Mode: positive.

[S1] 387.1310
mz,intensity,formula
100.112,3,
119.086,3,
135.080,3,
157.134,4,
173.096,3,
185.129,3,
189.091,4,
203.106,4,
205.060,100,C6H15NaO4P+
210.149,5,
231.102,4,
245.116,4,
273.113,3,
277.108,3,
291.123,4,
306.141,3,
320.120,3,
334.136,3,
352.146,6,
370.157,4,
Result: The ion is C12H30NaO8P2+. This ion alone may not settle the call. (p = 0.98). Retention time: 323 s.

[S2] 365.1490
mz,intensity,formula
98.984,86,H4O4P+
127.015,68,C2H8O4P+
143.085,6,C11H11+
155.047,75,C4H12O4P+
157.101,7,C12H13+
171.117,7,
173.096,6,C12H13O+
183.078,100,C6H16O4P+
185.096,7,
187.112,6,
199.112,8,
213.127,8,
217.121,7,
227.106,7,
241.121,10,C9H22O5P+
245.116,7,
255.138,8,
259.132,8,
269.117,7,
273.114,7,
283.107,8,
283.134,7,
287.129,10,
301.144,13,
319.155,11,
329.139,9,
333.143,12,
347.151,16,
Result: The ion is C12H31O8P2+. (p = 1.00). Retention time: 324 s.

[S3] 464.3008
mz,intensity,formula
96.080,4,
111.043,2,
122.096,22,C8H12N+
135.080,3,
136.112,3,
163.075,3,C10H11O2+
166.159,3,C11H20N+
181.086,5,C10H13O3+
194.154,6,C12H20NO+
210.185,4,C13H24NO+
248.201,2,
260.200,3,
410.269,4,C26H36NO3+ (3 H2O lost)
428.279,57,C26H38NO4+ (2 H2O lost)
446.290,69,C26H40NO5+ (H2O lost)
464.301,100,precursor
Result: The ion is C26H42NO6+. (p = 1.00). Retention time: 332 s.

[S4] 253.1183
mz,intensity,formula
93.070,1,C7H9+
105.070,2,C8H9+
107.086,4,C8H11+
119.086,2,C9H11+
121.101,2,C9H13+
123.080,1,C8H11O+
133.076,3,C8H9N2+
133.101,2,C10H13+
134.084,1,
137.096,1,C9H13O+
147.055,2,C8H7N2O+
147.080,2,C10H11O+
153.091,2,C9H13O2+
161.071,32,C9H9N2O+ (C3H8O3 lost)
161.096,1,C11H13O+ (CH4N2O3 lost)
165.091,2,C10H13O2+ (C2H4N2O2 lost)
175.075,2,C11H11O2+ (CH6N2O2 lost)
175.112,2,
179.106,1,C11H15O2+ (CH2N2O2 lost)
189.066,6,C10H9N2O2+ (C2H8O2 lost)
189.127,2,
193.099,10,
194.105,9,C10H14N2O2+•
207.101,2,
207.137,2,
221.093,21,C11H13N2O3+ (CH4O lost)
235.132,2,
253.119,100,precursor
Result: Ion C12H17N2O4+, likely [M+H]+ of C12H16N2O4; structure open. (p = 0.98). Retention time: 341 s.
Structure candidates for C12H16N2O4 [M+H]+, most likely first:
  0.11 methyl 3-[5-(3-methoxy-3-oxopropyl)pyrazin-2-yl]propanoate, COC(=O)CCc1cnc(CCC(=O)OC)cn1
  0.89 something else

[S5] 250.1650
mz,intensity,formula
83.049,4,C5H7O+
97.065,5,C6H9O+
101.060,3,
111.044,47,C6H7O2+
115.075,29,C6H11O2+
129.054,15,C6H9O3+
143.070,80,
161.081,100,C7H13O4+ (C4H11NO lost)
Result: Ion C11H24NO5+, likely [M+NH4]+ of C11H20O5; structure open. (p = 0.99). Retention time: 342 s.
Structure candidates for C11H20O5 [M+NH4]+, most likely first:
  0.11 7-(4-hydroxybutoxy)-7-oxoheptanoic acid, O=C(O)CCCCCC(=O)OCCCCO
  0.08 6-O-(4-hydroxybutyl) 1-O-methyl hexanedioate, COC(=O)CCCCC(=O)OCCCCO
  0.81 something else

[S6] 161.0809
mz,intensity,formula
83.049,26,C5H7O+ (C2H6O3 lost)
97.065,13,C6H9O+ (CH2O2 + H2O lost)
101.060,13,C5H9O2+ (C2H4O2 lost)
111.044,89,C6H7O2+ (CH6O2 lost)
115.075,100,C6H11O2+ (CH2O2 lost)
129.055,40,C6H9O3+ (CH4O lost)
133.065,4,
143.070,19,C7H11O3+ (H2O lost)
161.081,10,precursor
Result: The ion is C7H13O4+. May be an in-source fragment. (p = 1.00). Retention time: 342 s.

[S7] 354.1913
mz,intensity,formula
80.050,24,C5H6N+
88.039,43,C3H6NO2+
89.060,9,C4H9O2+
95.085,36,C7H11+
99.080,7,C6H11O+
102.055,8,C4H8NO2+
119.085,9,C9H11+
140.070,12,C7H10NO2+
155.107,9,C9H15O2+
157.101,8,C12H13+
161.096,9,C11H13O+
163.133,7,C8H19O3+
166.086,13,C9H12NO2+
175.112,16,C12H15O+
202.122,24,C13H16NO+
203.107,16,C13H15O2+
205.122,10,C13H17O2+
207.138,7,C13H19O2+
220.097,8,C12H14NO3+
230.117,10,
234.149,19,C14H20NO2+
248.092,20,
262.144,23,C15H20NO3+ (C3H8O3 lost)
280.118,14,C14H18NO5+ (C4H10O lost)
294.170,84,C16H24NO4+ (C2H4O2 lost)
319.154,9,C18H23O5+ (H2O + NH3 lost)
322.165,9,C17H24NO5+ (CH4O lost)
354.191,100,precursor
Result: The ion is C18H28NO6+. (p = 0.99). Retention time: 344 s.

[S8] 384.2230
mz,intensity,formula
87.044,3,
89.060,5,C4H9O2+
101.060,60,C5H9O2+
117.055,100,C5H9O3+
161.081,13,C7H13O4+
249.133,4,
Result: Ion C16H34NO9+, likely [M+NH4]+ of C16H30O9; structure open. (p = 0.93). Retention time: 349 s.
Structure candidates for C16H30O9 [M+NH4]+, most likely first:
  0.10 CCOC(=O)CCOCCOCCOCCOCCOCC(=O)OC
  0.05 COC(=O)COCCOCCOCCOCCOCCOCC(C)=O (in silico)
  0.85 something else

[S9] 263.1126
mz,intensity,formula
101.023,4,C4H5O3+
105.018,7,C3H5O4+
115.039,3,
119.034,4,
129.018,10,C5H5O4+
133.049,17,C5H9O4+
139.002,3,
143.034,26,C6H7O4+
157.049,100,C7H9O4+
189.076,3,
Result: Ion C11H19O7+, likely [M+H]+ of C11H18O7; structure open. Class: Carboxylic acids and derivatives. (p = 1.00). Retention time: 349 s.

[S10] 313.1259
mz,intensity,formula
105.070,2,C8H9+
119.086,3,C9H11+
127.037,2,C4H8NaO3+
147.080,3,C10H11O+
149.096,3,C10H13O+
161.060,2,C10H9O2+
161.096,3,C11H13O+
165.091,2,C10H13O2+
175.075,4,C11H11O2+
175.111,2,C12H15O+
189.091,3,C12H13O2+
193.086,5,C11H13O3+
203.070,3,C12H11O3+
203.106,2,
207.101,3,C12H15O3+
209.078,37,C9H14NaO4+
213.073,20,C8H14NaO5+
217.086,3,C13H13O3+ (H9NaO4 lost)
217.122,2,
221.080,4,C12H13O4+ (CH9NaO3 lost)
235.096,5,C13H15O4+ (H7NaO3 lost)
235.132,3,
249.075,2,
253.104,4,C11H18NaO5+ (C2H4O2 lost)
263.091,3,
281.102,3,
295.153,2,
313.125,100,precursor
Result: Ion C13H22NaO7+, likely [M+Na]+ of C13H22O7; structure open. (p = 0.90). Retention time: 375 s.
Structure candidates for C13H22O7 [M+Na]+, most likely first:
  0.11 COC(=O)CC(C)OC(=O)CC(C)OC(=O)CC(C)O
  0.89 something else

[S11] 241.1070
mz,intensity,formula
93.070,5,C7H9+
95.086,3,
105.070,3,
107.085,30,C8H11+
111.080,4,C7H11O+
116.107,3,
119.085,3,
121.065,6,C8H9O+
123.080,5,C8H11O+
135.080,54,C9H11O+
139.075,12,C8H11O2+
145.065,3,
147.080,5,C10H11O+ (C2H6O4 lost)
149.060,5,C9H9O2+ (C3H8O3 lost)
163.075,100,C10H11O2+ (C2H6O3 lost)
163.111,3,
167.070,38,C9H11O3+ (C3H6O2 lost)
181.086,10,C10H13O3+ (C2H4O2 lost)
191.070,18,C11H11O3+ (CH6O2 lost)
195.101,3,
209.081,7,C11H13O4+ (CH4O lost)
223.096,14,C12H15O4+ (H2O lost)
223.131,4,
241.106,4,precursor
Result: The ion is C12H17O5+. (p = 1.00). Retention time: 376 s.

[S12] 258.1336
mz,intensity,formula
107.085,10,C8H11+
135.080,29,C9H11O+
139.075,6,C8H11O2+
147.080,4,
163.075,100,C10H11O2+ (C2H9NO3 lost)
167.070,45,C9H11O3+ (C3H9NO2 lost)
181.086,4,
191.070,29,C11H11O3+ (CH9NO2 lost)
198.022,3,
209.081,14,C11H13O4+ (CH7NO lost)
223.096,65,C12H15O4+ (H2O + NH3 lost)
223.133,4,
226.053,9,
227.091,7,C11H15O5+ (CH5N lost)
241.107,40,C12H17O5+ (NH3 lost)
Result: Ion C12H20NO5+, likely [M+NH4]+ of C12H16O5; structure open. (p = 0.99). Retention time: 376 s.

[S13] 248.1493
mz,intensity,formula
93.070,12,C7H9+
111.080,9,C7H11O+
121.065,7,C8H9O+
139.075,83,C8H11O2+
153.091,4,
157.086,5,C8H13O3+ (C3H9NO2 lost)
167.070,100,C9H11O3+ (C2H11NO2 lost)
171.101,9,C9H15O3+ (C2H7NO2 lost)
185.081,5,C9H13O4+ (C2H9NO lost)
199.096,36,C10H15O4+ (CH7NO lost)
Result: Ion C11H22NO5+, likely [M+NH4]+ of C11H18O5; structure open. Class: Keto acids and derivatives. (p = 0.99). Retention time: 377 s.

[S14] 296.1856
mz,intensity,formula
80.050,14,C5H6N+
81.070,8,C6H9+
93.070,11,C7H9+
95.085,8,C7H11+
107.086,15,C8H11+
108.081,9,C7H10N+
122.096,9,C8H12N+
124.076,8,
134.096,11,C9H12N+
135.080,14,C9H11O+
140.070,11,C7H10NO2+
147.138,10,
149.132,12,C11H17+
159.117,10,C12H15+
166.086,10,C9H12NO2+
167.107,12,C10H15O2+
173.132,12,C13H17+
182.118,8,C10H16NO2+
190.159,49,C13H20N+
191.143,11,C13H19O+
194.118,9,C11H16NO2+
214.107,26,C10H16NO4+ (C6H10 lost)
218.154,7,C14H20NO+ (C2H6O3 lost)
223.169,8,C14H23O2+ (C2H3NO2 lost)
236.128,7,
250.180,84,C15H24NO2+ (CH2O2 lost)
264.123,12,
296.185,100,precursor
Result: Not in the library, but it fragments like Dainic Acid A (CC(C)=CCC=C(C)C1CNC(C(=O)O)C1CC(=O)O) offset by +14.0157 = +CH2. Ion C16H26NO4+, neutral C16H25NO4. The scaffold is a hypothesis. Retention time: 380 s.

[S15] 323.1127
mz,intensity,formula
147.044,3,
149.060,12,C9H9O2+
171.117,4,
175.039,10,C10H7O3+
175.112,3,
189.054,11,C11H9O3+
203.070,5,C12H11O3+
203.106,4,C13H15O2+
205.049,4,C11H9O4+
217.050,42,C12H9O4+
217.122,5,C14H17O2+
223.060,10,C11H11O5+
231.065,9,C13H11O4+ (C3H8O3 lost)
231.100,3,
231.138,4,
235.060,47,C12H11O5+ (C4H8O2 lost)
245.117,5,C15H17O3+ (CH2O4 lost)
249.076,10,C13H13O5+ (C3H6O2 lost)
259.060,72,C14H11O5+ (C2H8O2 lost)
259.132,4,
263.128,4,
277.071,100,C14H13O6+ (C2H6O lost)
277.142,4,
291.086,43,C15H15O6+ (CH4O lost)
305.138,5,
305.174,4,
309.097,24,C15H17O7+ (CH2 lost)
323.110,5,precursor
Result: The ion is C16H19O7+. (p = 1.00). Retention time: 382 s.

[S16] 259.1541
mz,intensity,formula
79.054,8,C6H7+
81.070,7,C6H9+
83.086,17,C6H11+
93.070,8,C7H9+
97.101,70,C7H13+
107.085,28,C8H11+
109.101,4,C8H13+
111.080,4,C7H11O+
125.096,100,C8H13O+
135.080,19,C9H11O+
143.107,3,C8H15O2+
153.091,17,C9H13O2+
157.122,5,
171.102,14,C9H15O3+ (C4H8O2 lost)
189.112,39,C9H17O4+ (C4H6O lost)
203.128,36,
259.154,39,precursor
Result: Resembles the [M+H]+ spectrum of Azelaic acid (O=C(O)CCCCCCCC(=O)O, m/z 189.1121); the precursor differs by +C4H6O. So [M+H]+ of C13H22O5. Treat the relationship as a lead only. Retention time: 387 s.

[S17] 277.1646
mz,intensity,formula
79.054,8,C6H7+
81.070,6,C6H9+
83.086,16,C6H11+
93.070,7,C7H9+
97.101,67,C7H13+
107.085,26,C8H11+
111.080,3,
125.096,100,C8H13O+
135.080,22,C9H11O+
143.106,3,
153.091,17,
157.122,7,C9H17O2+
171.102,11,C9H15O3+
185.117,4,
189.112,29,C9H17O4+ (C4H8O2 lost)
203.128,56,C10H19O4+ (C3H6O2 lost)
227.128,25,C12H19O4+ (CH6O2 lost)
245.139,8,C12H21O5+ (CH4O lost)
259.154,42,C13H23O5+ (H2O lost)
Result: Ion C13H25O6+, likely [M+H]+ of C13H24O6; structure open. (p = 0.98). Retention time: 387 s.
Structure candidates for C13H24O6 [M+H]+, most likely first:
  0.14 9-O-(2,3-dihydroxypropyl) 1-O-methyl nonanedioate, COC(=O)CCCCCCCC(=O)OCC(O)CO (in silico)
  0.86 something else

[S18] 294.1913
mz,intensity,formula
79.054,4,
81.070,4,C6H9+
83.086,9,C6H11+
93.070,5,C7H9+
97.101,42,C7H13+
107.085,18,C8H11+
115.039,5,C5H7O3+
125.096,80,C8H13O+
135.080,18,C9H11O+
143.107,4,C8H15O2+
153.091,17,C9H13O2+
157.122,6,C9H17O2+
171.102,10,
185.117,4,
189.112,29,C9H17O4+
203.128,81,C10H19O4+ (C3H9NO2 lost)
227.128,30,C12H19O4+ (CH9NO2 lost)
234.112,4,
245.138,13,C12H21O5+ (CH7NO lost)
259.154,100,C13H23O5+ (H2O + NH3 lost)
262.107,4,
Result: Ion C13H28NO6+, likely [M+NH4]+ of C13H24O6; structure open. (p = 0.98). Retention time: 388 s.
Structure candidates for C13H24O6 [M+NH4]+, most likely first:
  0.09 9-O-(2,3-dihydroxypropyl) 1-O-methyl nonanedioate, COC(=O)CCCCCCCC(=O)OCC(O)CO (in silico)
  0.03 COC(=O)CCCCCCCC(=O)OC(CO)CO (in silico)
  0.88 something else

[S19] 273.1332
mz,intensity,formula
91.054,10,C7H7+
93.070,10,C7H9+
103.039,88,C4H7O3+
107.086,19,C8H11+
109.101,9,C8H13+
111.080,30,C7H11O+
119.085,8,C9H11+
123.080,12,C8H11O+
125.096,8,C8H13O+
135.080,28,C9H11O+
139.075,30,C8H11O2+
143.107,84,C8H15O2+
153.091,10,C9H13O2+
157.101,8,C12H13+
163.075,20,C10H11O2+
167.107,8,C10H15O2+
171.102,100,C9H15O3+
177.091,9,C11H13O2+ (C2H8O4 lost)
181.086,14,C10H13O3+ (C3H8O3 lost)
191.070,9,C11H11O3+ (C2H10O3 lost)
195.102,26,C11H15O3+ (C2H6O3 lost)
209.080,16,C11H13O4+ (C2H8O2 lost)
213.070,8,
213.110,15,
213.128,7,
223.097,24,C12H15O4+ (CH6O2 lost)
231.078,11,
241.107,16,C12H17O5+ (CH4O lost)
Result: The ion is C13H21O6+. (p = 0.97). Retention time: 405 s.

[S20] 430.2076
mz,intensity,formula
215.107,41,C14H15O2+
229.123,42,C15H17O2+
233.116,35,C14H17O3+
243.101,42,
257.117,54,
261.112,38,
275.128,51,
285.112,48,C17H17O4+
289.107,47,
289.144,56,C17H21O4+
303.123,57,C17H19O5+
317.139,92,C18H21O5+
321.097,39,
321.133,60,C17H21O6+
331.117,39,C18H19O6+ (C2H13NO3 lost)
331.153,36,
335.112,36,C17H19O7+ (C3H13NO2 lost)
335.149,93,C18H23O6+ (C2H9NO3 lost)
345.133,48,C19H21O6+ (CH11NO3 lost)
349.128,47,C18H21O7+ (C2H11NO2 lost)
353.160,44,C18H25O7+ (C2H7NO2 lost)
363.144,100,C19H23O7+ (CH9NO2 lost)
367.177,43,
377.156,40,
381.108,33,
381.157,82,
395.170,82,C20H27O8+ (H2O + NH3 lost)
413.184,37,
Result: Ion C20H32NO9+, likely [M+NH4]+ of C20H28O9; structure open. (p = 0.97). Retention time: 407 s.

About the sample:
Source given for the study: environmental samples
MS platform: Q Exactive
Preparation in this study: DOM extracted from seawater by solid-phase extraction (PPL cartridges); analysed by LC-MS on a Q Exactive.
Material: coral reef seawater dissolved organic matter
Setting: coral reef
Method: Q Exactive LC-MS
Extract: solid-phase extraction (PPL)
Project: DOM - Curacao Coral Reef
Keywords: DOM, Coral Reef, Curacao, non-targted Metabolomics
